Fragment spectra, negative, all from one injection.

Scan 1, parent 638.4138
638.4163 : 69% = precursor; 620.4042 : 12% = C32H54N5O7- (H2O lost); 608.4039 : 100% = C31H54N5O7- (CH2O lost); 396.2259 : 13% = C18H30N5O5-; 313.2247 : 8% = C15H29N4O3-; 228.1720 : 11% = C11H22N3O2-; 214.1564 : 11% = C10H20N3O2-; 210.1613 : 10% = C11H20N3O-; 193.1349 : 9% = C11H17N2O-; 172.1095 : 9% = C7H14N3O2-; 154.0988 : 18% = C7H12N3O-; 139.0515 : 8% = C6H7N2O2-; 115.0878 : 9% = C5H11N2O-; 101.0721 : 12% = C4H9N2O-
ID: Likely formula C32H57N5O8 ([M-H]-, ion C32H56N5O8-). (p = 0.99).

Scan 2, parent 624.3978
624.3985 : 72% = precursor; 580.3718 : 100% = C29H50N5O7- (C2H4O lost); 368.1942 : 8% = C16H26N5O5-; 324.2303 : 5% = C17H30N3O3-; 306.2181 : 4%; 285.1573 : 20% = C12H21N4O4-; 267.1464 : 8% = C12H19N4O3-; 225.1361 : 4%; 168.1143 : 4% = C8H14N3O-; 159.0775 : 4% = C6H11N2O3-; 151.0878 : 5% = C8H11N2O-; 130.0623 : 10% = C4H8N3O2-; 88.0403 : 12% = C3H6NO2-
ID: Likely formula C31H55N5O8 ([M-H]-, ion C31H54N5O8-). (p = 0.99).

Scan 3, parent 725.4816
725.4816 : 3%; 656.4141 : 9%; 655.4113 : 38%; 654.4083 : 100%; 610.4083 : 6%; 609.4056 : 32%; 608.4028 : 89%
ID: Not annotated.

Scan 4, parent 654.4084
608.4033 : 100% = C31H54N5O7- (CH2O2 lost); 483.3554 : 12%; 469.3417 : 4%; 410.2413 : 4% = C19H32N5O5-; 355.2350 : 3%; 341.2195 : 53% = C16H29N4O4-; 323.2088 : 13% = C16H27N4O3-; 285.1930 : 6% = C13H25N4O3-; 267.1821 : 3%; 228.1718 : 8% = C11H22N3O2-; 210.1611 : 4%; 193.1348 : 10% = C11H17N2O-; 129.0672 : 5% = C5H9N2O2-
ID: Ion formula C32H56N5O9-; adduct and structure open. (p = 1.00).

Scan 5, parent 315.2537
315.2542 : 100% = precursor; 313.2386 : 2%; 297.2437 : 5% = C18H33O3- (H2O lost); 279.2328 : 1% = C18H31O2- (2 H2O lost); 127.1133 : 1% = C8H15O-
ID: Ion formula C18H35O4-; adduct and structure open. May be an in-source fragment. (p = 1.00).

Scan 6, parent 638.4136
638.4164 : 100% = precursor; 620.4028 : 11% = C32H54N5O7- (H2O lost); 608.4037 : 90% = C31H54N5O7- (CH2O lost); 414.2364 : 3%; 396.2254 : 9% = C18H30N5O5-; 370.2457 : 3%; 366.2770 : 4% = C20H36N3O3-; 348.2659 : 5% = C20H34N3O2-; 327.2037 : 5% = C15H27N4O4-; 313.2246 : 3%; 271.1414 : 3%; 172.1092 : 3%
ID: Likely formula C32H57N5O8 ([M-H]-, ion C32H56N5O8-). (p = 0.98).

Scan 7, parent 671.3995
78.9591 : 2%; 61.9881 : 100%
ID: No annotation.

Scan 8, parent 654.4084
608.4035 : 100% = C31H54N5O7- (CH2O2 lost); 483.3558 : 11% = C25H47N4O5-; 466.2668 : 3%; 410.2409 : 4%; 341.2195 : 44% = C16H29N4O4-; 323.2091 : 9% = C16H27N4O3-; 285.1936 : 4% = C13H25N4O3-; 228.1724 : 6% = C11H22N3O2-; 210.1616 : 3%; 193.1349 : 6% = C11H17N2O-; 129.0665 : 4%
ID: Ion formula C32H56N5O9-; adduct and structure open. (p = 1.00).

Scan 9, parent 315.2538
315.2543 : 100% = precursor; 313.2385 : 2%; 297.2436 : 5% = C18H33O3- (H2O lost); 141.1288 : 1% = C9H17O-
ID: Ion formula C18H35O4-; adduct and structure open. Class: Fatty Acyls. May be an in-source fragment. (p = 1.00).

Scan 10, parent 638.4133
638.4158 : 96% = precursor; 620.4040 : 13% = C32H54N5O7- (H2O lost); 608.4036 : 100% = C31H54N5O7- (CH2O lost); 396.2247 : 12% = C18H30N5O5-; 348.2664 : 5% = C20H34N3O2-; 341.2193 : 9%; 285.1567 : 4% = C12H21N4O4-; 139.0513 : 4% = C6H7N2O2-
ID: Likely formula C32H57N5O8 ([M-H]-, ion C32H56N5O8-). (p = 0.99).

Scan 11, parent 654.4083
608.4025 : 74% = C31H54N5O7- (CH2O2 lost); 483.3546 : 26%; 341.2192 : 100%; 267.1826 : 17% = C13H23N4O2-; 228.1718 : 36% = C11H22N3O2-; 210.1612 : 45% = C11H20N3O-; 193.1345 : 26% = C11H17N2O-; 129.0671 : 16% = C5H9N2O2-; 88.0404 : 18% = C3H6NO2-
ID: Ion formula C32H56N5O9-; adduct and structure open. (p = 1.00).

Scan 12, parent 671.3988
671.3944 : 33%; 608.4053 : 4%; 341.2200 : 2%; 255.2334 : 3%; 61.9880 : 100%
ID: No confident match or formula.
